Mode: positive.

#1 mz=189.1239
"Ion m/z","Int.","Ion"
"118.0865","10000","C5H12NO2+"
"72.0811","8491","C4H10N+"
"130.0502","7119","C5H8NO3+"
"143.1182","2947","C7H15N2O+"
"144.1022","2375","C7H14NO2+"
"84.0445","2021","C4H6NO+"
"84.0809","1735","C5H10N+"
"130.0866","1353","C6H12NO2+"
"102.0551","1197","C4H8NO2+"
"148.0607","1076",""
"100.0758","1035","C5H10NO+"
"189.1238","943","C8H17N2O3+ precursor"
"126.0916","595","C7H12NO+"
"60.0812","551","C3H10N+"
"119.0898","502",""
"172.0970","454","C8H14NO3+"
"171.1493","450",""
"73.0844","412",""
ID: C8H17N2O3+; most likely C8H16N2O3 as [M+H]+. No structure assigned. Class: Carboxylic acids and derivatives. Retention 0.3 min.
Candidates for C8H16N2O3 [M+H]+, with the chance of each: Ala-Val, CC(N)C(=O)NC(C(=O)O)C(C)C 0.15; 2-(3-aminopropanoylamino)-3-methylbutanoic acid, CC(C)C(NC(=O)CCN)C(=O)O 0.04; something else 0.81

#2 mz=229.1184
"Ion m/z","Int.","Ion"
"100.0758","10000","C5H10NO+"
"229.1185","9045","C10H17N2O4+ precursor"
"81.0337","6648","C5H5O+"
"70.0655","6093","C4H8N+"
"72.0811","5686","C4H10N+"
"142.0866","4098","C7H12NO2+"
"193.0977","3837","C10H13N2O2+"
"183.1133","3612","C9H15N2O2+"
"184.1086","3584",""
"211.1080","3398","C10H15N2O3+"
"84.0445","3048","C4H6NO+"
"118.0865","2371","C5H12NO2+"
"182.0817","2238","C9H12NO3+"
"175.0869","2090","C10H11N2O+"
"86.0965","2083","C5H12N+"
"140.0710","2016","C7H10NO2+"
"84.0809","1991","C5H10N+"
"211.1444","1947",""
"212.0921","1934","C10H14NO4+"
"151.0868","1664","C8H11N2O+"
"113.0348","1611","C4H5N2O2+"
"98.0602","1574","C5H8NO+"
"115.0868","1480","C5H11N2O+"
"159.0765","1460","C6H11N2O3+"
"147.0920","1246","C9H11N2+"
"152.0708","1216","C8H10NO2+"
"194.0817","1177","C10H12NO3+"
"114.0916","1158","C6H12NO+"
"116.0708","1156","C5H10NO2+"
"111.0443","1096","C6H7O2+"
"60.0812","1065","C3H10N+"
"90.0550","1065","C3H8NO2+"
"139.0871","935","C7H11N2O+"
"166.0865","912","C9H12NO2+"
"99.0442","907","C5H7O2+"
"212.1033","888",""
ID: The ion is C10H17N2O4+. Class: Carboxylic acids and derivatives. Retention 0.4 min.

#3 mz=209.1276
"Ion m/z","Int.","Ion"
"209.1288","10000","C11H17N2O2+ precursor"
"114.0916","5811","C6H12NO+"
"86.0966","4338","C5H12N+"
"84.0446","3152","C4H6NO+"
"121.0651","2474","C8H9O+"
"84.0810","2471","C5H10N+"
"175.1193","2382",""
"72.0811","2360","C4H10N+"
"87.0442","1947","C4H7O2+"
"70.0655","1765","C4H8N+"
"150.0553","1459","C8H8NO2+"
"164.1073","1381","C10H14NO+"
"192.0660","1357",""
"123.0919","1139","C7H11N2+"
"125.0713","1061","C6H9N2O+"
"96.0445","1020","C5H6NO+"
"164.0710","856","C9H10NO2+"
"192.1024","807","C11H14NO2+"
"193.0979","792","C10H13N2O2+"
"129.1026","787","C6H13N2O+"
"193.1089","760",""
"137.1077","735","C8H13N2+"
"197.1290","698",""
"60.0561","594",""
"116.0707","589","C5H10NO2+"
"81.0338","580","C5H5O+"
"124.0397","541","C6H6NO2+"
"192.1248","538",""
"69.0703","527","C5H9+"
"130.0866","508","C6H12NO2+"
"150.0918","459","C9H12NO+"
"108.0446","429","C6H6NO+"
"110.0715","415",""
"139.1235","406","C8H15N2+"
"167.1546","406",""
"69.0339","393","C4H5O+"
ID: The ion is C11H17N2O2+. Retention 0.3 min.

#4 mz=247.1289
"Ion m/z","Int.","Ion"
"183.1133","10000","C9H15N2O2+"
"86.0966","5752","C5H12N+"
"72.0811","5488","C4H10N+"
"229.1183","5093","C10H17N2O4+"
"118.0865","4851","C5H12NO2+"
"84.0446","4529","C4H6NO+"
"200.1287","1963",""
"184.1167","1119",""
"102.0551","1071","C4H8NO2+"
"84.0809","1023","C5H10N+"
"228.1231","804",""
"230.1219","652",""
"201.1321","596",""
"211.1080","555","C10H15N2O3+"
"131.0581","541",""
"70.0655","535","C4H8N+"
"155.1181","529","C8H15N2O+"
"129.1025","523","C6H13N2O+"
"138.0918","518","C8H12NO+"
"182.1180","418",""
"228.1344","403",""
ID: C10H19N2O5+; most likely C10H18N2O5 as [M+H]+. No structure assigned. Class: Carboxylic acids and derivatives. Retention 0.4 min.
Candidates for C10H18N2O5 [M+H]+, with the chance of each: H-glu-val-oh, CC(C)C(NC(=O)C(N)CCC(=O)O)C(=O)O 0.49; gamma-glutamylvaline, CC(C)C(NC(=O)CCC(N)C(=O)O)C(=O)O 0.09; something else 0.42

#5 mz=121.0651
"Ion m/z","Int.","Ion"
"121.0651","10000","C8H9O+ precursor"
"93.0700","3762","C7H9+"
"103.0544","2681","C8H7+"
"91.0543","2244","C7H7+"
"95.0492","1180","C6H7O+"
"94.0733","284",""
"104.0577","231",""
"77.0388","222","C6H5+"
"92.0576","161",""
ID: The ion is C8H9O+. May be an in-source fragment. Retention 0.4 min.

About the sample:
Organism: Homo sapiens
Mass spectrometer: Q Exactive
Preparation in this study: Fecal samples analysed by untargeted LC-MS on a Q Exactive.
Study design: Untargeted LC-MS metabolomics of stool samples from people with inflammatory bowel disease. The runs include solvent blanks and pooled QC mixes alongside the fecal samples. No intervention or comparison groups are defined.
Material: feces
Clinical group: inflammatory bowel disease
Dataset: IBD Stool Samples Metabolomics
MassIVE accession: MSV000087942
